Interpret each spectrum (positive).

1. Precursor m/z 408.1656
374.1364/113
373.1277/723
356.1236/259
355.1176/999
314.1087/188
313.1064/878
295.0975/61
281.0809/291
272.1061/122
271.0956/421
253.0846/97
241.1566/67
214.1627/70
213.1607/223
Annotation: Likely formula C20H22O8 ([M+NH4]+, ion C20H26NO8+). Estimated probability 0.93. Retention 3.4 min.
Peak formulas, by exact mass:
  374.1364: C20H22O7+•
  373.1277: C20H21O7+ (H2O + NH3 lost)
  355.1176: C20H19O6+ (2 H2O + NH3 lost)
  313.1064: C18H17O5+ (C2H9NO3 lost)
  295.0975: C18H15O4+
  281.0809: C17H13O4+
  271.0956: C16H15O4+
Structure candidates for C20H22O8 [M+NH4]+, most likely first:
  0.18 COc1cc(CCC(=O)O)cc(-c2cc(CCC(=O)O)cc(OC)c2O)c1O
  0.82 something else

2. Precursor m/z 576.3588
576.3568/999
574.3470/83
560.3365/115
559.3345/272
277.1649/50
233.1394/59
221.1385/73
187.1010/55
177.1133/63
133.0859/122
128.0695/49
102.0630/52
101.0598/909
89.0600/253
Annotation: Likely formula C25H50O13 ([M+NH4]+, ion C25H54NO13+). Estimated probability 0.94. Retention 3.5 min.
Peak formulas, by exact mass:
  576.3568: C25H54NO13+ (precursor)
  559.3345: C25H51O13+ (NH3 lost)
  277.1649: C13H25O6+
  233.1394: C11H21O5+
  221.1385: C10H21O5+
  133.0859: C6H13O3+
  101.0598: C5H9O2+
  89.0600: C4H9O2+
Structure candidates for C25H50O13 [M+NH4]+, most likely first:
  0.15 CCC(=O)OCCOCCOCCOCCOCCOCCOCCOCCOCCOCCOCCO (in silico)
  0.08 CCOC(=O)CCOCCOCCOCCOCCOCCOCCOCCOCCOCCOCCO
  0.77 something else

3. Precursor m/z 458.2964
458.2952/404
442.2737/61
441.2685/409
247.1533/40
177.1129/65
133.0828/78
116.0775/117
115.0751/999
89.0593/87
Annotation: Likely formula C20H40O10 ([M+NH4]+, ion C20H44NO10+). Estimated probability 0.95. Retention 3.6 min.
Peak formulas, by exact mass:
  458.2952: C20H44NO10+ (precursor)
  441.2685: C20H41O10+ (NH3 lost)
  247.1533: C12H23O5+
  177.1129: C8H17O4+
  115.0751: C6H11O2+
  89.0593: C4H9O2+
Structure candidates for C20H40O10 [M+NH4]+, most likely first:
  0.12 CCCC(=O)OCCOCCOCCOCCOCCOCCOCCOCCO (in silico)
  0.04 1,4,7,10,13,16,19,22,25,28-decaoxacyclotriacontane, C1COCCOCCOCCOCCOCCOCCOCCOCCOCCO1
  0.04 CC(C)C(=O)OCCOCCOCCOCCOCCOCCOCCOCCO (in silico)
  0.80 something else

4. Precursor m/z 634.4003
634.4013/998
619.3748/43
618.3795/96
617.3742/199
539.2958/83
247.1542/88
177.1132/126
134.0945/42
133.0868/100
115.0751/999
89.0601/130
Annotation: Likely formula C28H56O14 ([M+NH4]+, ion C28H60NO14+). Estimated probability 0.93. Retention 3.8 min.
Peak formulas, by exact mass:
  634.4013: C28H60NO14+ (precursor)
  617.3742: C28H57O14+ (NH3 lost)
  247.1542: C12H23O5+
  177.1132: C8H17O4+
  133.0868: C6H13O3+
  115.0751: C6H11O2+
  89.0601: C4H9O2+
Structure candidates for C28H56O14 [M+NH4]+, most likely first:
  0.48 CCCC(=O)OCCOCCOCCOCCOCCOCCOCCOCCOCCOCCOCCOCCO
  0.04 CC(C)C(=O)OCCOCCOCCOCCOCCOCCOCCOCCOCCOCCOCCOCCO (in silico)
  0.48 something else

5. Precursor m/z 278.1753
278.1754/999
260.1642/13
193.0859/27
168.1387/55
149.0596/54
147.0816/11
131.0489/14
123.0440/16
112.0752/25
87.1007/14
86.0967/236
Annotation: Composition C16H24NO3+; not identified further. Likely class: Piperidines. Estimated probability 1.00. Retention 3.9 min.
Peak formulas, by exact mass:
  278.1754: C16H24NO3+ (precursor)
  260.1642: C16H22NO2+ (H2O lost)
  193.0859: C11H13O3+ (C5H11N lost)
  168.1387: C10H18NO+
  149.0596: C9H9O2+
  131.0489: C9H7O+
  123.0440: C7H7O2+
  112.0752: C6H10NO+
  86.0967: C5H12N+

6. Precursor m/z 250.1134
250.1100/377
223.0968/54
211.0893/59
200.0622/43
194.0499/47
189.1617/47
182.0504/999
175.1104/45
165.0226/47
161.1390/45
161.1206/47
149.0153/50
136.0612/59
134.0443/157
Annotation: Likely formula C11H15N5S ([M+H]+, ion C11H16N5S+). Likely class: Imidazopyrimidines. Estimated probability 0.91. Retention 4.0 min.
Peak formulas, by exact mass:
  250.1100: C11H16N5S+ (precursor)
  194.0499: C7H8N5S+ (C4H8 lost)
  182.0504: C6H8N5S+ (C5H8 lost)
  165.0226: C6H5N4S+ (C5H11N lost)
  136.0612: C5H6N5+
Structure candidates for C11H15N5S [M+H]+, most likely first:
  0.33 N-(3-methylbut-2-enyl)-2-methylsulfanyl-7H-purin-6-amine, CSc1nc(NCC=C(C)C)c2[nH]cnc2n1
  0.67 something else

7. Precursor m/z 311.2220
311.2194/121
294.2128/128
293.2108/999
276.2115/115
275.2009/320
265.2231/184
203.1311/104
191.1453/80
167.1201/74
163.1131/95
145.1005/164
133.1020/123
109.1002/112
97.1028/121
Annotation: Composition C18H31O4+; not identified further. Estimated probability 0.98. Retention 4.1 min.
Peak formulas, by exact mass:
  311.2194: C18H31O4+ (precursor)
  293.2108: C18H29O3+ (H2O lost)
  275.2009: C18H27O2+ (2 H2O lost)
  145.1005: C11H13+
  133.1020: C10H13+
  109.1002: C8H13+

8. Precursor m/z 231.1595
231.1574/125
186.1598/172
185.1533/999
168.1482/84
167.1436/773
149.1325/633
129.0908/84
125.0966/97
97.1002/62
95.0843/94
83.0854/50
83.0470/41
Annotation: Likely formula C12H22O4 ([M+H]+, ion C12H23O4+). Estimated probability 0.97. Retention 4.2 min.
Peak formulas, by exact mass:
  231.1574: C12H23O4+ (precursor)
  185.1533: C11H21O2+ (CH2O2 lost)
  167.1436: C11H19O+ (CH2O2 + H2O lost)
  149.1325: C11H17+ (CH6O4 lost)
  129.0908: C7H13O2+
  125.0966: C8H13O+
  83.0854: C6H11+

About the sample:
Sample origin: Homo sapiens
Instrument: maXis impact HD
Method: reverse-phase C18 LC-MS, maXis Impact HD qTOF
Material: stool (fecal swab)
Extract: 90% ethanol-water
Project: American Gut Phase 1 - Metabolomics
